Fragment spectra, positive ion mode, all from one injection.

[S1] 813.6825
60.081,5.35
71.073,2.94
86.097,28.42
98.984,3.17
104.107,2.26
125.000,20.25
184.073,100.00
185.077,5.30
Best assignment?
Fragments are those of a sphingomyelin. Mass fits SM 42:2;O2, C47H93N2O6P, as [M+H]+. RT = 5.5 min.
Annotated peaks: 60.081 C3H10N+; 86.097 C5H12N+; 125.000 C2H6O4P+; 184.073 C5H15NO4P+

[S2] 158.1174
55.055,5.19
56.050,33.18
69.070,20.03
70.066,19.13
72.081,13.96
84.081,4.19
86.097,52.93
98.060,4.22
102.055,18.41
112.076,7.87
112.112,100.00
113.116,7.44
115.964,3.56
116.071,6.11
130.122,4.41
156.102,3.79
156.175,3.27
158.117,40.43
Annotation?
Ion C8H16NO2+, likely [M+H]+ of C8H15NO2; structure open. Confidence 0.86. RT = 5.5 min.
Annotated peaks: 55.055 C4H7+ loss of C4H9NO2; 56.050 C3H6N+ loss of C5H10O2; 69.070 C5H9+ loss of C3H7NO2; 70.066 C4H8N+ loss of C4H8O2; 72.081 C4H10N+ loss of C4H6O2; 84.081 C5H10N+ loss of C3H6O2; 86.097 C5H12N+ loss of C3H4O2; 98.060 C5H8NO+ loss of C3H8O; 102.055 C4H8NO2+ loss of C4H8; 112.076 C6H10NO+ loss of C2H6O; 112.112 C7H14N+ loss of CH2O2; 116.071 C5H10NO2+ loss of C3H6; 130.122 C7H16NO+ loss of CO; 158.117 C8H16NO2+ (precursor)
Chance of each structure for C8H15NO2 [M+H]+: 2-(ethenylamino)-4-methylpentanoic acid, C=CNC(CC(C)C)C(=O)O (13%); 2-methyl-4-(2-methylpropyl)-1,3-oxazolidin-5-one, CC(C)CC1NC(C)OC1=O (4%); none of these (83%)

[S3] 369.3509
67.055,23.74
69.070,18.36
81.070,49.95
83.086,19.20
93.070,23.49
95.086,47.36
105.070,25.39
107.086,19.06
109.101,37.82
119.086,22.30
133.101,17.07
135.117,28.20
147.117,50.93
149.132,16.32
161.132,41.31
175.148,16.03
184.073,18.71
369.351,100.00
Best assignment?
Level 4: C27H45+. RT = 5.5 min.
Annotated peaks: 67.055 C5H7+; 69.070 C5H9+; 81.070 C6H9+; 83.086 C6H11+; 93.070 C7H9+; 95.086 C7H11+; 105.070 C8H9+; 107.086 C8H11+; 109.101 C8H13+; 119.086 C9H11+; 133.101 C10H13+; 135.117 C10H15+; 147.117 C11H15+; 149.132 C11H17+; 161.132 C12H17+; 175.148 C13H19+ loss of C14H26; 369.351 C27H45+ (precursor)

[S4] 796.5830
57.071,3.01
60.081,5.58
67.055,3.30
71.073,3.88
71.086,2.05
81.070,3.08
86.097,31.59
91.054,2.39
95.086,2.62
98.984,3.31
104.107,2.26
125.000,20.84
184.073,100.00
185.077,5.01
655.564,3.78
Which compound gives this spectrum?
Composition C45H83NO8P+; not identified further. Confidence 0.94. RT = 5.5 min.
Annotated peaks: 60.081 C3H10N+; 86.097 C5H12N+; 125.000 C2H6O4P+; 184.073 C5H15NO4P+

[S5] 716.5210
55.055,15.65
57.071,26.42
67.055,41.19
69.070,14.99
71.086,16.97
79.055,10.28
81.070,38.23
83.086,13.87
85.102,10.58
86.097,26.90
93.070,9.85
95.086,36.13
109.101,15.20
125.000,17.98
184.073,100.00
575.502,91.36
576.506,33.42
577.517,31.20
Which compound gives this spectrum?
Composition C39H75NO8P+; not identified further. Confidence 1.00. RT = 5.6 min.
Annotated peaks: 55.055 C4H7+; 57.071 C4H9+; 67.055 C5H7+; 69.070 C5H9+; 71.086 C5H11+; 79.055 C6H7+; 81.070 C6H9+; 83.086 C6H11+; 85.102 C6H13+; 86.097 C5H12N+; 93.070 C7H9+; 95.086 C7H11+; 109.101 C8H13+; 125.000 C2H6O4P+; 184.073 C5H15NO4P+; 575.502 C37H67O4+ loss of C2H8NO4P

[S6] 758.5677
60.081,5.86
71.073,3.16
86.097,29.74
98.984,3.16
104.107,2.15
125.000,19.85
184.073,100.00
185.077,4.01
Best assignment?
PC 34:2, C42H80NO8P, [M+H]+; phosphatidylcholine by its class-specific fragments. Sum composition; the individual chains are not resolved. RT = 5.6 min.
Annotated peaks: 60.081 C3H10N+; 86.097 C5H12N+; 125.000 C2H6O4P+; 184.073 C5H15NO4P+

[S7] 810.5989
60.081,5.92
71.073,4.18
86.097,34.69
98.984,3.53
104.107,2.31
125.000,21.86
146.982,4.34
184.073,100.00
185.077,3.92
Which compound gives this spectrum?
Ion C46H85NO8P+, likely [M+H]+ of C46H84NO8P; structure open. Confidence 0.94. RT = 5.6 min.
Annotated peaks: 60.081 C3H10N+; 86.097 C5H12N+; 125.000 C2H6O4P+; 184.073 C5H15NO4P+

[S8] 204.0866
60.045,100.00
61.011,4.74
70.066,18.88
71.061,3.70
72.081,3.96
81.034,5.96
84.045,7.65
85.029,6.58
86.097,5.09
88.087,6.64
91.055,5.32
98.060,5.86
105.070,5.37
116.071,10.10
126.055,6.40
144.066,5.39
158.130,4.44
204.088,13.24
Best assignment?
Composition C8H14NO5+; not identified further. Confidence 0.99. RT = 5.6 min.
Annotated peaks: 60.045 C2H6NO+ loss of C6H8O4; 70.066 C4H8N+ loss of C4H6O5; 81.034 C5H5O+ loss of C3H9NO4; 84.045 C4H6NO+ loss of C4H8O4; 85.029 C4H5O2+ loss of C4H9NO3; 86.097 C5H12N+ loss of C3H2O5; 91.055 C7H7+ loss of CH7NO5; 98.060 C5H8NO+ loss of C3H6O4; 116.071 C5H10NO2+ loss of C3H4O3; 126.055 C6H8NO2+ loss of C2H6O3; 144.066 C6H10NO3+ loss of C2H4O2; 204.088 C8H14NO5+ (precursor)

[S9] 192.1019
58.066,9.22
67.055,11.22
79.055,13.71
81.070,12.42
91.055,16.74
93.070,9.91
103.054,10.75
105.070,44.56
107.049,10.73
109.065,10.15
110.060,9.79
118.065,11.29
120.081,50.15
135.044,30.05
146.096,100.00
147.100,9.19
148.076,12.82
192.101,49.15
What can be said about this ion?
Composition C11H14NO2+; not identified further. Confidence 0.99. RT = 5.6 min.
Annotated peaks: 58.066 C3H8N+ loss of C8H6O2; 67.055 C5H7+ loss of C6H7NO2; 79.055 C6H7+ loss of C5H7NO2; 81.070 C6H9+ loss of C5H5NO2; 91.055 C7H7+ loss of C4H7NO2; 93.070 C7H9+ loss of C4H5NO2; 103.054 C8H7+ loss of C3H7NO2; 105.070 C8H9+ loss of C3H5NO2; 107.049 C7H7O+ loss of C4H7NO; 109.065 C7H9O+ loss of C4H5NO; 110.060 C6H8NO+ loss of C5H6O; 118.065 C8H8N+ loss of C3H6O2; 120.081 C8H10N+ loss of C3H4O2; 135.044 C8H7O2+ loss of C3H7N; 146.096 C10H12N+ loss of CH2O2; 148.076 C9H10NO+ loss of C2H4O; 192.101 C11H14NO2+ (precursor)

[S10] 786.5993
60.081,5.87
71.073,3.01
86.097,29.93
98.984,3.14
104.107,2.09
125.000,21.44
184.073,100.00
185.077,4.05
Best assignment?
Level 3: PC 36:2 | C44H84NO8P | [M+H]+. Only the total of carbons and double bonds is known. RT = 5.6 min.
Annotated peaks: 60.081 C3H10N+; 86.097 C5H12N+; 125.000 C2H6O4P+; 184.073 C5H15NO4P+

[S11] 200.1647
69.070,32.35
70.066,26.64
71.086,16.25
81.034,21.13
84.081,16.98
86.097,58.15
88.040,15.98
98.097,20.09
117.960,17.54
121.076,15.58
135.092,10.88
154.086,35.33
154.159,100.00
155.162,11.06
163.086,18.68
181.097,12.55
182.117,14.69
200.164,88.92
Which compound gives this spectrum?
Ion C11H22NO2+, likely [M+H]+ of C11H21NO2; structure open. Confidence 0.90. RT = 5.7 min.
Annotated peaks: 69.070 C5H9+ loss of C6H13NO2; 70.066 C4H8N+ loss of C7H14O2; 71.086 C5H11+ loss of C6H11NO2; 81.034 C5H5O+ loss of C6H17NO; 84.081 C5H10N+ loss of C6H12O2; 86.097 C5H12N+ loss of C6H10O2; 88.040 C3H6NO2+ loss of C8H16; 98.097 C6H12N+ loss of C5H10O2; 154.159 C10H20N+ loss of CH2O2; 200.164 C11H22NO2+ (precursor)

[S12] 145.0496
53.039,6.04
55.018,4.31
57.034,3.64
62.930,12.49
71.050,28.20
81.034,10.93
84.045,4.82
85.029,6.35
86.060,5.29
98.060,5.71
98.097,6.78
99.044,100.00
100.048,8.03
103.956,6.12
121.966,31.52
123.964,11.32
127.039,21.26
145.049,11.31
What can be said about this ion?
Composition C6H9O4+; not identified further. Confidence 1.00. RT = 5.7 min.
Annotated peaks: 53.039 C4H5+ loss of C2H4O4; 55.018 C3H3O+ loss of C3H6O3; 71.050 C4H7O+ loss of C2H2O3; 81.034 C5H5O+ loss of CH2O2 + H2O; 85.029 C4H5O2+ loss of C2H4O2; 99.044 C5H7O2+ loss of CH2O2; 127.039 C6H7O3+ loss of H2O; 145.049 C6H9O4+ (precursor)

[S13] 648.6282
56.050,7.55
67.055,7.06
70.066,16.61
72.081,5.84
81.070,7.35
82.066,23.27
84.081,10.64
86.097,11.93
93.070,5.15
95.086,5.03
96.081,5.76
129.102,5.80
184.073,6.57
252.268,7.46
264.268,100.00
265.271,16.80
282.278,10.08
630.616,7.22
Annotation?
ceramide; Cer 18:1;O2/24:1; C42H81NO3; [M+H]+. RT = 5.7 min.
Annotated peaks: 56.050 C3H6N+; 67.055 C5H7+; 70.066 C4H8N+; 72.081 C4H10N+; 81.070 C6H9+; 82.066 C5H8N+; 84.081 C5H10N+; 93.070 C7H9+; 95.086 C7H11+; 96.081 C6H10N+; 252.268 C17H34N+; 282.278 C18H36NO+

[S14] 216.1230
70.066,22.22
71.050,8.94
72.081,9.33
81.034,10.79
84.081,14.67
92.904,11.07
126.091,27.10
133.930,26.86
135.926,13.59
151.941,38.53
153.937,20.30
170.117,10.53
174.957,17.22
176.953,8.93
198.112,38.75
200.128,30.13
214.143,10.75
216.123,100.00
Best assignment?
Composition C10H18NO4+; not identified further. Confidence 0.99. RT = 5.7 min.
Annotated peaks: 70.066 C4H8N+ loss of C6H10O4; 71.050 C4H7O+ loss of C6H11NO3; 72.081 C4H10N+ loss of C6H8O4; 81.034 C5H5O+ loss of C5H13NO3; 84.081 C5H10N+ loss of C5H8O4; 126.091 C7H12NO+ loss of C3H6O3; 170.117 C9H16NO2+ loss of CH2O2; 198.112 C10H16NO3+ loss of H2O; 216.123 C10H18NO4+ (precursor)

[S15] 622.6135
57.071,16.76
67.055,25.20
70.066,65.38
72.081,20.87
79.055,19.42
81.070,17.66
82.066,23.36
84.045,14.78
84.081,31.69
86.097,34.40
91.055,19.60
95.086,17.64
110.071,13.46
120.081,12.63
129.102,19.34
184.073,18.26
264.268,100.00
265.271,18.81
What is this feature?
Lipid: Cer 18:1;O2/22:0 (C40H79NO3, [M+H]+). RT = 5.7 min.
Annotated peaks: 57.071 C4H9+; 67.055 C5H7+; 70.066 C4H8N+; 72.081 C4H10N+; 79.055 C6H7+; 81.070 C6H9+; 82.066 C5H8N+; 84.045 C4H6NO+; 84.081 C5H10N+; 91.055 C7H7+; 95.086 C7H11+; 120.081 C8H10N+; 264.268 C18H34N+

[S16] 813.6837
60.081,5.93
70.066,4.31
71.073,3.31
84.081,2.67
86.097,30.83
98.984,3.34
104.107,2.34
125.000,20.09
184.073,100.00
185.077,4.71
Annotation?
Level 3: SM 42:2;O2 | C47H93N2O6P | [M+H]+. RT = 5.7 min.
Annotated peaks: 60.081 C3H10N+; 70.066 C4H8N+; 86.097 C5H12N+; 125.000 C2H6O4P+; 184.073 C5H15NO4P+

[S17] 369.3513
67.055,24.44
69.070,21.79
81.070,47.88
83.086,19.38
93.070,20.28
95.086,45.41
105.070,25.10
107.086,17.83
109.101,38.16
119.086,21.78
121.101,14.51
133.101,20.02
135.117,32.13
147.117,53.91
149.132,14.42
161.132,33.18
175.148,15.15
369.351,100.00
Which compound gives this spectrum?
Composition C27H45+; not identified further. Confidence 1.00. RT = 5.7 min.
Annotated peaks: 67.055 C5H7+; 69.070 C5H9+; 81.070 C6H9+; 83.086 C6H11+; 93.070 C7H9+; 95.086 C7H11+; 105.070 C8H9+; 107.086 C8H11+; 109.101 C8H13+; 119.086 C9H11+; 121.101 C9H13+; 133.101 C10H13+; 135.117 C10H15+; 147.117 C11H15+; 149.132 C11H17+; 161.132 C12H17+; 175.148 C13H19+ loss of C14H26; 369.351 C27H45+ (precursor)

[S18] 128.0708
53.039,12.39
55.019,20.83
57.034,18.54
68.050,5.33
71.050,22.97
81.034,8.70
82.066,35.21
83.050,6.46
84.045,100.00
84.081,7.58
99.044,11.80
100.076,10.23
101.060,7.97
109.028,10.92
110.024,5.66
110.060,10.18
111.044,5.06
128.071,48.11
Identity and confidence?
Level 3: related to the [M+H-H2O]+ ion of Monomethyl glutaric acid, COC(=O)CCCC(=O)O, with +HN -O (-0.9840 Da). 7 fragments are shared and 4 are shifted. Ion formula C6H10NO2+. The scaffold is a hypothesis. RT = 5.8 min.
Annotated peaks: 53.039 C4H5+ loss of C2H5NO2; 55.019 C3H3O+ loss of C3H7NO; 57.034 C3H5O+ loss of C3H5NO; 68.050 C4H6N+ loss of C2H4O2; 71.050 C4H7O+ loss of C2H3NO; 81.034 C5H5O+ loss of CH5NO; 82.066 C5H8N+ loss of CH2O2; 83.050 C5H7O+ loss of CH3NO; 84.045 C4H6NO+ loss of C2H4O; 99.044 C5H7O2+ loss of CH3N; 110.060 C6H8NO+ loss of H2O; 111.044 C6H7O2+ loss of NH3; 128.071 C6H10NO2+ (precursor)

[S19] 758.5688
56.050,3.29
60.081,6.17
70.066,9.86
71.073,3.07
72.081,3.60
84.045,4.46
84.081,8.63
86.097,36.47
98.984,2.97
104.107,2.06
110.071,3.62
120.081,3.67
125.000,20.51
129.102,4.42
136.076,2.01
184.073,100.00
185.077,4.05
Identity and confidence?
phosphatidylcholine; PC 34:2; C42H80NO8P; [M+H]+. RT = 5.8 min.
Annotated peaks: 60.081 C3H10N+; 70.066 C4H8N+; 84.045 C4H6NO+; 84.081 C5H10N+; 86.097 C5H12N+; 125.000 C2H6O4P+; 184.073 C5H15NO4P+

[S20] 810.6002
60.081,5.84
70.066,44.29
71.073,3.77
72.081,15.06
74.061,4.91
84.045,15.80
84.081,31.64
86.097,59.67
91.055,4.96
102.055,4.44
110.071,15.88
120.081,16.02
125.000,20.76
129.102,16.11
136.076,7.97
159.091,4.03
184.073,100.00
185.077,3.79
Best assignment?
Fragments are those of a phosphatidylcholine. Mass fits PC 38:4, C46H84NO8P, as [M+H]+. RT = 5.8 min.
Annotated peaks: 60.081 C3H10N+; 70.066 C4H8N+; 72.081 C4H10N+; 74.061 C3H8NO+; 84.045 C4H6NO+; 84.081 C5H10N+; 86.097 C5H12N+; 91.055 C7H7+; 102.055 C4H8NO2+; 120.081 C8H10N+; 125.000 C2H6O4P+; 136.076 C8H10NO+; 184.073 C5H15NO4P+

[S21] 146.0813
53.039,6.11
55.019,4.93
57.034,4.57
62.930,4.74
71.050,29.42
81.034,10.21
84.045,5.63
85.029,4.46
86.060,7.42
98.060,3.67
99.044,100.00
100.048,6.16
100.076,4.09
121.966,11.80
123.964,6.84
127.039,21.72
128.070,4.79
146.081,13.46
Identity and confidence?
Best ion formula, uncertain: C6H12NO3+. Confidence 0.76. RT = 5.8 min.
Annotated peaks: 53.039 C4H5+ loss of C2H7NO3; 55.019 C3H3O+ loss of C3H9NO2; 57.034 C3H5O+ loss of C3H7NO2; 71.050 C4H7O+ loss of C2H5NO2; 81.034 C5H5O+ loss of CH7NO2; 84.045 C4H6NO+ loss of C2H6O2; 85.029 C4H5O2+ loss of C2H7NO; 86.060 C4H8NO+ loss of C2H4O2; 99.044 C5H7O2+ loss of CH5NO; 100.076 C5H10NO+ loss of CH2O2; 128.070 C6H10NO2+ loss of H2O; 146.081 C6H12NO3+ (precursor)

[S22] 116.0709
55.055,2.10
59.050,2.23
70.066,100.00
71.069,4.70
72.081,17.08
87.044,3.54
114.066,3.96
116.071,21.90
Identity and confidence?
Ion C5H10NO2+, likely [M+H]+ of C5H9NO2; structure open. Confidence 0.96. RT = 5.8 min.
Annotated peaks: 70.066 C4H8N+ loss of CH2O2; 72.081 C4H10N+ loss of CO2
Chance of each structure for C5H9NO2 [M+H]+: Proline, O=C(O)C1CCCN1 (34%); 2-imino-3-methylbutanoic acid, CC(C)C(=N)C(=O)O (4%); 2-(prop-1-enylamino)acetic acid, CC=CNCC(=O)O (3%); none of these (59%)

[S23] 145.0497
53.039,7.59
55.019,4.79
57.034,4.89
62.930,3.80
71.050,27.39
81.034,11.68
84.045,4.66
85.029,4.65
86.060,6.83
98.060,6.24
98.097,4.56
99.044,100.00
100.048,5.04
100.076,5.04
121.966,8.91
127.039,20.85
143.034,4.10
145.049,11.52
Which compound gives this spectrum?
Composition C6H9O4+; not identified further. Confidence 1.00. RT = 5.9 min.
Annotated peaks: 53.039 C4H5+ loss of C2H4O4; 55.019 C3H3O+ loss of C3H6O3; 57.034 C3H5O+ loss of C3H4O3; 71.050 C4H7O+ loss of C2H2O3; 81.034 C5H5O+ loss of CH2O2 + H2O; 85.029 C4H5O2+ loss of C2H4O2; 99.044 C5H7O2+ loss of CH2O2; 127.039 C6H7O3+ loss of H2O; 145.049 C6H9O4+ (precursor)

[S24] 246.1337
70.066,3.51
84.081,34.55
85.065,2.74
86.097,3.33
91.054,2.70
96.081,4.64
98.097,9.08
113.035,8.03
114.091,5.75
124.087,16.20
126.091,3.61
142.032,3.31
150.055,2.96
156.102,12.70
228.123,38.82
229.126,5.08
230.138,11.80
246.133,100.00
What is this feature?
Composition C11H20NO5+; not identified further. Confidence 0.99. RT = 5.9 min.
Annotated peaks: 70.066 C4H8N+ loss of C7H12O5; 84.081 C5H10N+ loss of C6H10O5; 85.065 C5H9O+ loss of C6H11NO4; 86.097 C5H12N+ loss of C6H8O5; 91.054 C7H7+ loss of C4H13NO5; 96.081 C6H10N+ loss of C5H10O5; 98.097 C6H12N+ loss of C5H8O5; 114.091 C6H12NO+ loss of C5H8O4; 150.055 C8H8NO2+ loss of C3H12O3; 156.102 C8H14NO2+ loss of C3H6O3; 228.123 C11H18NO4+ loss of H2O; 246.133 C11H20NO5+ (precursor)

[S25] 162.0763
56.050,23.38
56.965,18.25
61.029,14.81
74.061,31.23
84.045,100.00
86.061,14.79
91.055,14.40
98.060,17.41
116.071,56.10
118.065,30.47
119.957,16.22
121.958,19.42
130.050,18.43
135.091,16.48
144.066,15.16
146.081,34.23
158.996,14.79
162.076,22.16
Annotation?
Composition C6H12NO4+; not identified further. Confidence 1.00. RT = 5.9 min.
Annotated peaks: 56.050 C3H6N+ loss of C3H6O4; 61.029 C2H5O2+ loss of C4H7NO2; 74.061 C3H8NO+ loss of C3H4O3; 84.045 C4H6NO+ loss of C2H6O3; 86.061 C4H8NO+ loss of C2H4O3; 98.060 C5H8NO+ loss of CH2O2 + H2O; 116.071 C5H10NO2+ loss of CH2O2; 130.050 C5H8NO3+ loss of CH4O; 144.066 C6H10NO3+ loss of H2O; 162.076 C6H12NO4+ (precursor)
Chance of each structure for C6H11NO4 [M+H]+: Glutamic acid gamma methyl ester, COC(=O)CCC(N)C(=O)O (19%); none of these (81%)

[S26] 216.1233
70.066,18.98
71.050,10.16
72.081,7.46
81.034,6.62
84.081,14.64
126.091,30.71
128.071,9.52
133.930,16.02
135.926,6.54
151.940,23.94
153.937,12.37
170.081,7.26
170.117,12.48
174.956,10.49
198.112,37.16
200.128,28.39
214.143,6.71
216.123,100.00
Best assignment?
Composition C10H18NO4+; not identified further. Confidence 0.99. RT = 5.9 min.
Annotated peaks: 70.066 C4H8N+ loss of C6H10O4; 71.050 C4H7O+ loss of C6H11NO3; 72.081 C4H10N+ loss of C6H8O4; 81.034 C5H5O+ loss of C5H13NO3; 84.081 C5H10N+ loss of C5H8O4; 126.091 C7H12NO+ loss of C3H6O3; 128.071 C6H10NO2+ loss of C4H8O2; 170.081 C8H12NO3+ loss of C2H6O; 170.117 C9H16NO2+ loss of CH2O2; 198.112 C10H16NO3+ loss of H2O; 216.123 C10H18NO4+ (precursor)

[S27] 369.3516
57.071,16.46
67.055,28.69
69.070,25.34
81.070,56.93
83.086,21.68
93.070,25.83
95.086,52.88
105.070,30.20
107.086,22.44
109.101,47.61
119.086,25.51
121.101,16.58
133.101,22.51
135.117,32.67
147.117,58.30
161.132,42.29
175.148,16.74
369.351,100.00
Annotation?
Composition C27H45+; not identified further. Class: Steroids and steroid derivatives. Confidence 1.00. RT = 5.9 min.
Annotated peaks: 57.071 C4H9+; 67.055 C5H7+; 69.070 C5H9+; 81.070 C6H9+; 83.086 C6H11+; 93.070 C7H9+; 95.086 C7H11+; 105.070 C8H9+; 107.086 C8H11+; 109.101 C8H13+; 119.086 C9H11+; 121.101 C9H13+; 133.101 C10H13+; 135.117 C10H15+; 147.117 C11H15+; 161.132 C12H17+; 175.148 C13H19+ loss of C14H26; 369.351 C27H45+ (precursor)

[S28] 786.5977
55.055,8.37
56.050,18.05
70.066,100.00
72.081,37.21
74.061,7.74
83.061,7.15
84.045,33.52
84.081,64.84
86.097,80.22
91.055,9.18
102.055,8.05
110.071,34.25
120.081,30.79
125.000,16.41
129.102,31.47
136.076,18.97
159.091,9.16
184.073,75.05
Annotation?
[M+H]+ of PC 36:2, C44H84NO8P (rule-based lipid annotation). RT = 5.9 min.
Annotated peaks: 55.055 C4H7+; 56.050 C3H6N+; 70.066 C4H8N+; 72.081 C4H10N+; 74.061 C3H8NO+; 84.045 C4H6NO+; 84.081 C5H10N+; 86.097 C5H12N+; 91.055 C7H7+; 102.055 C4H8NO2+; 120.081 C8H10N+; 125.000 C2H6O4P+; 136.076 C8H10NO+; 184.073 C5H15NO4P+

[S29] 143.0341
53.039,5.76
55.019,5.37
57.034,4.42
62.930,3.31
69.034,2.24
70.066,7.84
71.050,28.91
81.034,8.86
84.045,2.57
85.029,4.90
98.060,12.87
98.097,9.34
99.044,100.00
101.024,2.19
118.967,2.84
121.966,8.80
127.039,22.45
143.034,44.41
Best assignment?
Composition C6H7O4+; not identified further. Confidence 0.98. RT = 5.9 min.
Annotated peaks: 53.039 C4H5+ loss of C2H2O4; 55.019 C3H3O+ loss of C3H4O3; 57.034 C3H5O+ loss of C3H2O3; 71.050 C4H7O+ loss of C2O3; 81.034 C5H5O+ loss of CH2O3; 85.029 C4H5O2+ loss of C2H2O2; 99.044 C5H7O2+ loss of CO2; 143.034 C6H7O4+ (precursor)

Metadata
Organism: Mus musculus
Mass spectrometer: Q Exactive Plus
Study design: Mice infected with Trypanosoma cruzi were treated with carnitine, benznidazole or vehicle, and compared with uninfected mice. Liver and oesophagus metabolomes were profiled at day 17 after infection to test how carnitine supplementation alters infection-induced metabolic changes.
Treatment: infected, vehicle (water)
Material: liver
Time: 17 days after infection
Strain: C3H/HeJ
Method: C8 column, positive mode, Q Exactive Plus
Health: acute Chagas disease
Dataset: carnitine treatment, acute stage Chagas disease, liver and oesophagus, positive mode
Tags: Chagas disease, treatment, carnitine, benznidazole, liver, oesophagus
Repository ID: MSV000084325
